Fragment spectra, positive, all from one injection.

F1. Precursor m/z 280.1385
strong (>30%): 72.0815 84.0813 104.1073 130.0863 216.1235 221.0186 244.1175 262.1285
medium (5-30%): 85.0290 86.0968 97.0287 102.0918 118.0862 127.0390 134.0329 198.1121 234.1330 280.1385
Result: Ion C11H22NO7+, likely [M+H]+ of C11H21NO7; structure open. Likely class: Carboxylic acids and derivatives. Retention 19 s.
Chance of each structure for C11H21NO7 [M+H]+: CC(C)C(NCC(=O)C(O)C(O)C(O)CO)C(=O)O, p=12% | N-(1-Deoxy-1-fructosyl)valine, CC(C)C(NCC1(O)OC(CO)C(O)C1O)C(=O)O, p=8% | N-(1-deoxy-fructopyranos-1-yl)-valine betaine, CC(C)C(NCC1(O)OCC(O)C(O)C1O)C(=O)O, p=6% | CC(C)C(NC(C=O)C(O)C(O)C(O)CO)C(=O)O, p=5% | other, p=69%

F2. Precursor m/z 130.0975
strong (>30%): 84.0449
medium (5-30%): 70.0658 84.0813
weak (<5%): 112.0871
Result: Ion formula C5H12N3O+; adduct and structure open. May be an in-source fragment. Retention 19 s.

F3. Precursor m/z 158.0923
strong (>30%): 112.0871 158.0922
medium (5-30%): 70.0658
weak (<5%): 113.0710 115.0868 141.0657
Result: Ion formula C6H12N3O2+; adduct and structure open. Retention 16 s.

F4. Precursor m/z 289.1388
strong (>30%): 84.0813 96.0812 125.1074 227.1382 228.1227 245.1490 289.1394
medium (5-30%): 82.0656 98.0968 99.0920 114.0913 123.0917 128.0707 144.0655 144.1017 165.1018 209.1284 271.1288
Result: Ion formula probably C12H21N2O6+. Retention 18 s.

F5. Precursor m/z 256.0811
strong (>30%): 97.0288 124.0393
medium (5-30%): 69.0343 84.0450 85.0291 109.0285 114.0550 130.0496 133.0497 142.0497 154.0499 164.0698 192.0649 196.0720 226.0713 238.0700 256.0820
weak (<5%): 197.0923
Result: Ion formula C11H14NO6+; adduct and structure open. Retention 19 s.

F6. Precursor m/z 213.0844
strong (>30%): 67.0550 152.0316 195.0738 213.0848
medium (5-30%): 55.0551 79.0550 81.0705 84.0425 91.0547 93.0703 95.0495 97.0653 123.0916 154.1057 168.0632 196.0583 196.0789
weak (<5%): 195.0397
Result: Ion C7H14N2NaO4+, likely [M+Na]+ of C7H14N2O4; structure open. Likely class: Carboxylic acids and derivatives. Retention 18 s.
Chance of each structure for C7H14N2O4 [M+Na]+: n5-(2-hydroxyethyl)-l-glutamine, NC(CCC(=O)NCCO)C(=O)O, p=43% | 2-amino-5-(2-aminoethoxy)-5-oxopentanoic acid, NCCOC(=O)CCC(N)C(=O)O, p=28% | O=C(C=C(O)NCCO)NCCO, p=7% | other, p=22%

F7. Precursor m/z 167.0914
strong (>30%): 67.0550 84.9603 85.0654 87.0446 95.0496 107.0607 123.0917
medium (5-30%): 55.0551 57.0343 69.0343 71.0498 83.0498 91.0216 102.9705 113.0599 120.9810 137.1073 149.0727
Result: Ion C6H15O5+, likely [M+H]+ of C6H14O5; structure open. Likely class: Organooxygen compounds. Retention 19 s.
Chance of each structure for C6H14O5 [M+H]+: Fucitol, CC(O)C(O)C(O)C(O)CO, p=10% | hexane-1,2,3,4,6-pentol, OCCC(O)C(O)C(O)CO, p=9% | 3-deoxyhexitol, OCC(O)CC(O)C(O)CO, p=6% | other, p=75%

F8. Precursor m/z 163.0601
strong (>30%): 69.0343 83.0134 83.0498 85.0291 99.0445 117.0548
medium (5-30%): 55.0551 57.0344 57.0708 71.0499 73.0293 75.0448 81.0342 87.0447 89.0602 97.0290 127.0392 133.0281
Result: Ion formula C6H11O5+; adduct and structure open. Retention 2 s.

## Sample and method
Organism: Solanum tuberosum
MS platform: Orbitrap
This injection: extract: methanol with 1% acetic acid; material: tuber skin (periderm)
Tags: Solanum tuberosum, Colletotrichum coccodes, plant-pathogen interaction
